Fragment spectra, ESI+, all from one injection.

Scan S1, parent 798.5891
165.123 3
319.245 3
337.254 21 C24H33O+
338.253 4 C16H36NO6+
355.262 100 C24H35O2+
356.268 18
357.271 4
373.171 2
373.274 98 C24H37O3+
374.191 2
374.277 18
375.285 4
391.178 3
391.283 66 C24H39O4+
392.287 20
393.293 4
405.241 6 C27H33O3+
405.268 6
406.255 3
407.279 2
408.298 5 C20H42NO7+
409.313 2
411.245 5
413.263 14
414.271 3
Call: Ion formula C48H80NO8+; adduct and structure open. Another ion of the same compound would help confirm this. RT 5.3 min.

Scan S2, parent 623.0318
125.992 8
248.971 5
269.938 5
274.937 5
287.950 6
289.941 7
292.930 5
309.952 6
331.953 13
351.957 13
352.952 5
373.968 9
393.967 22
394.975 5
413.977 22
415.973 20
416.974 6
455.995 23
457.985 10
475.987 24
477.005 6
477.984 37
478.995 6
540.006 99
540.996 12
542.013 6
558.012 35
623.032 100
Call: Unassigned. RT 8.1 min.

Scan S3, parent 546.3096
138.023 26
145.096 11
147.116 14 C11H15+
156.033 88 C3H10NO4S+
157.101 11 C12H13+
159.115 12
173.137 15 C10H21S+
185.127 12
199.101 14
199.143 24
209.134 54 C16H17+
223.136 11
227.141 30 C16H19O+
228.149 16
238.078 38 C19H10+•
241.160 10 C17H21O+
241.194 14 C18H25+
243.169 15
295.205 13 C21H27O+
309.254 12
319.247 43
320.244 13 C16H34NO5+
337.253 100 C24H33O+
338.251 32
492.277 99 C27H42NO5S+ (loss of 3 H2O)
493.281 18
494.284 11
531.209 12
Call: Level 3: related to the [M+H]+ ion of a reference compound, CC(CCC(=O)NC(CS(=O)(=O)O)C(=O)O)C1CCC2C3C(O)CC4CC(O)CCC4(C)C3CC(O)C12C, with +H2 -O (-13.9793 Da). Ion C27H48NO8S+, neutral C27H47NO8S. The scaffold is a hypothesis. RT 4.2 min.

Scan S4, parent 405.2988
95.086 20 C7H11+
105.071 22
107.086 32 C8H11+
109.104 22
119.085 19 C9H11+
131.090 24
133.102 36 C10H13+
135.119 25
145.101 43 C11H13+
147.118 29
157.099 28
159.118 33 C12H15+
161.129 23
171.115 28
173.135 34
177.128 24 C12H17O+
185.135 40
187.148 27 C14H19+
199.149 60 C15H19+
211.143 22
213.163 39 C16H21+
223.148 20
227.177 23
319.244 36 C24H31+ (loss of CH10O4)
337.251 100 C24H33O+ (loss of CH8O3)
338.254 24
355.258 24
369.276 37 C25H37O2+ (loss of 2 H2O)
Call: Ion formula C25H41O4+; adduct and structure open. Likely class: Steroids and steroid derivatives. RT 6.1 min.

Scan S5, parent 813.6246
147.118 3
149.132 3
161.133 4
163.151 4
175.148 5 C13H19+
184.074 24 C9H12O4+•
189.161 3
195.141 4
201.164 8 C15H21+
207.130 2
209.151 3
215.179 10 C16H23+
221.156 8
229.194 3
235.174 3
243.212 5 C18H27+
261.184 3
275.200 4
289.214 5 C19H29O2+
339.271 7
340.284 3
371.292 100 C25H39O2+
372.296 27
373.304 3
407.323 3
Call: Ion formula C50H85O8+; adduct and structure open. Likely class: Steroids and steroid derivatives. RT 6.4 min.
Possible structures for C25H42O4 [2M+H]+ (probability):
- COC(=O)CCC(C)C1CCC2C3C(O)CC4CC(O)CCC4(C)C3CCC12C 0.30
- Methyl Deoxycholate, COC(=O)CCC(C)C1CCC2C3CCC4CC(O)CCC4(C)C3CC(O)C12C 0.08
- COC(=O)CCC(C)C1CCC2C3CC(O)C4CC(O)CCC4(C)C3CCC12C 0.06
- COC(=O)CCC(C)C1CCC2C3CCC4CC(O)CCC4(C)C3C(O)CC12C 0.04
- other 0.52

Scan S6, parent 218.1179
105.034 55 C7H5O+
106.037 13
112.079 11
122.062 31
128.064 14
129.064 18
131.058 13
135.116 8 C10H15+ (loss of C3HNO2)
140.073 72
141.058 9
144.076 8
153.070 11 C12H9+ (loss of CH7NO2)
155.086 45 C12H11+ (loss of CH5NO2)
156.092 17
157.089 8
157.106 12
159.043 18 C10H7O2+ (loss of C3H9N)
171.080 10 C12H11O+ (loss of CH5NO)
172.060 9
172.112 100 C12H14N+ (loss of CH2O2)
173.074 13
173.104 16
173.120 16 C12H15N+•
174.102 17
182.097 13 C13H12N+ (loss of 2 H2O)
200.107 88 C13H14NO+ (loss of H2O)
201.096 25
218.119 70 C13H16NO2+ precursor
Call: Ion formula C13H16NO2+; adduct and structure open. RT 3.7 min.
Possible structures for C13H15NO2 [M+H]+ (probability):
- Securinine, O=C1C=C2C=CC3CC2(O1)C1CCCCN31 0.08
- O=C1C=C2C3C=CCC2(O1)C1CCCCN31 0.05
- O=C1C=C2C=CC3CC2C2(CCCCN32)O1 0.03
- other 0.84

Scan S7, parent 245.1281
98.063 8
99.041 7
105.068 9
106.060 7
111.050 6
114.059 7
115.034 6
120.083 59
131.052 9
136.095 9
137.071 7 C7H9N2O+
140.078 8
144.064 6
148.074 7
153.068 29
154.074 100 C7H10N2O2+•
155.080 14 C7H11N2O2+ (loss of C7H6)
156.078 9
157.076 7 C10H9N2+ (loss of C4H8O2)
158.033 9
163.072 6
172.070 7
172.108 11
182.156 8
211.145 6
217.137 15
218.140 9
245.130 15 C14H17N2O2+ precursor
Call: Likely formula C14H16N2O2 ([M+H]+, ion C14H17N2O2+). Likely class: Carboxylic acids and derivatives. RT 3.0 min.
Possible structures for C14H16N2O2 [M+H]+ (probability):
- cyclo(L-Phe-D-Pro), O=C1NC(Cc2ccccc2)C(=O)N2CCCC12 0.23
- other 0.77

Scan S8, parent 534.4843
121.102 4
135.005 5
135.117 4 C10H15+
158.958 6
207.075 4
224.192 5
224.242 11
226.960 5
236.236 100
237.237 11
252.270 7 C17H34N+
254.250 14
264.207 13
264.264 69 C16H35NNa+
265.255 5
265.280 9
282.272 21
399.329 7
455.386 4
465.385 15
466.393 9
516.422 7
517.423 5
531.331 7
531.379 10
532.317 4
532.382 8
532.467 25
Call: Lipid Cer 32:0;O2 (C32H65NO3, [M+Na]+); chains and positions are not fixed. Another ion of the same compound would help confirm this. RT 9.1 min.

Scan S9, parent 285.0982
103.054 52 C8H7+
104.061 6
105.073 3
107.050 14 C7H7O+
121.065 45 C8H9O+
122.068 4
131.050 8 C9H7O+
137.046 100 C5H5N4O+
138.050 8
140.086 3
150.091 5
152.084 3
283.151 2
285.100 5 C14H13N4O3+ precursor
Call: Likely formula C14H12N4O3 ([M+H]+, ion C14H13N4O3+). Likely class: Carboxylic acids and derivatives. RT 2.9 min.

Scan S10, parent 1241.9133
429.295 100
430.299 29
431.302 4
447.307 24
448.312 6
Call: No annotation. RT 6.4 min.

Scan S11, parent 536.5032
121.108 3
208.207 5 C14H26N+
222.217 3
224.237 11 C15H30N+
236.238 80 C16H30N+
237.245 17
252.264 11
253.271 5
254.249 12 C16H32NO+
255.257 2
264.200 3
264.267 100 C18H34N+
265.268 18
282.234 3
282.277 19
283.285 3
500.482 2
533.467 3
Call: Cer 34:2;O2, C34H65NO3, [M+H]+; ceramide by its class-specific fragments. RT 9.0 min.

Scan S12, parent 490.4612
158.927 4
158.957 6
184.887 9
196.204 10
208.205 100 C14H26N+
209.215 9
216.930 4
222.231 4
224.235 10
225.239 6
226.217 13 C14H28NO+
236.238 100 C16H30N+
237.246 21
242.829 5
254.248 31 C16H32NO+
280.859 5
382.337 4
421.233 5
445.327 7
Call: Likely formula C32H61NO3 ([M+H-H2O]+, ion C32H60NO2+). Likely class: Sphingolipids. RT 8.6 min.

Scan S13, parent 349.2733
107.084 23
121.101 22 C9H13+
123.081 12 C8H11O+
133.101 19 C10H13+
135.086 23
135.118 12 C10H15+
145.100 14 C11H13+
147.112 21
149.100 12
149.133 19 C11H17+
151.113 12 C10H15O+
159.119 13
161.133 13 C12H17+
163.150 19
164.154 12
175.149 39 C13H19+
179.142 33 C12H19O+
189.164 19 C14H21+
191.142 52 C13H19O+
192.155 11
203.177 13
205.160 19 C14H21O+
219.173 16 C15H23O+
285.254 18
303.267 100 C21H35O+ (loss of CH2O2)
304.274 19 C21H36O+•
331.260 63
332.268 28
Call: Ion formula C22H37O3+; adduct and structure open. RT 5.9 min.
Possible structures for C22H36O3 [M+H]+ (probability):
- 10-(4-octylfuran-3-yl)dec-8-enoic acid, CCCCCCCCc1cocc1CC=CCCCCCCC(=O)O 0.10
- 12,15-Epoxy-13,14-dimethyleicosa-10,12,14-trienoic acid, CCCCCc1oc(C=CCCCCCCCCC(=O)O)c(C)c1C 0.07
- 20-(oxiren-2-yl)icosa-17,19-dienoic acid, O=C(O)CCCCCCCCCCCCCCCC=CC=CC1=CO1 0.04
- CC(CCCCCC1C(=O)CCC1C=CCC1CCCCC1)C(=O)O 0.03
- CC=CCCCC=CC1CCC(=O)C1CCCCCC(C)(C)C(=O)O 0.03
- other 0.73

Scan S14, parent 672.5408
125.000 4
184.016 3
184.073 100
200.958 3
247.242 3
252.247 4
252.268 3
264.267 41 C18H34N+
265.270 9
266.278 2
282.285 4
347.288 13
348.296 5
474.479 3
492.473 3
493.474 4 C36H61+
Call: hexosylceramide; HexCer 18:1;O2/14:0; C38H73NO8; [M+H]+. RT 8.2 min.

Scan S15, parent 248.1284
100.074 5
103.057 79
104.060 13
105.073 10
112.076 68 C6H10NO+
113.079 15
117.046 5
120.088 6
124.064 6
129.075 7
130.082 6
131.052 6
141.067 8
162.062 5
174.120 28
175.091 5
202.057 8
202.124 100 C13H16NO+ (loss of CH2O2)
203.132 14
218.037 5
224.037 5
225.021 5
230.118 23 C14H16NO2+ (loss of H2O)
231.124 7
233.100 5
239.138 5
Call: Likely formula C14H17NO3 ([M+H]+, ion C14H18NO3+). Likely class: Carboxylic acids and derivatives. RT 3.7 min.

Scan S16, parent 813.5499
185.092 4
231.178 4
243.136 4 C16H19O2+
245.155 14 C16H21O2+
253.159 4
271.166 11
272.184 3
285.188 4
307.237 6
317.222 7
325.256 4
335.238 17 C24H31O+
336.230 8
353.249 100 C24H33O2+
354.248 19
355.264 5 C24H35O2+
371.256 38 C24H35O3+
372.262 8
387.248 5
389.272 29
390.263 9
403.254 9
404.232 6
405.246 11 C20H37O8+
407.274 15 C31H35+
408.262 8
409.258 4
421.250 4 C31H33O+
Call: Ion formula C48H77O10+; adduct and structure open. Likely class: Steroids and steroid derivatives. RT 4.7 min.
Possible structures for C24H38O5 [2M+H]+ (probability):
- 7-Ketodeoxycholic acid, CC(CCC(=O)O)C1CCC2C3C(=O)CC4CC(O)CCC4(C)C3CC(O)C12C 0.30
- other 0.70

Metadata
Source given for the study: animalia
Instrument: maXis
Preparation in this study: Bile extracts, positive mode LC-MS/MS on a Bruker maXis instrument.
Method: positive mode LC-MS/MS, maXis
Material: intestine
Study: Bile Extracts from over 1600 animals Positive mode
Tags: Bile Acids, Animals, Bile Salts
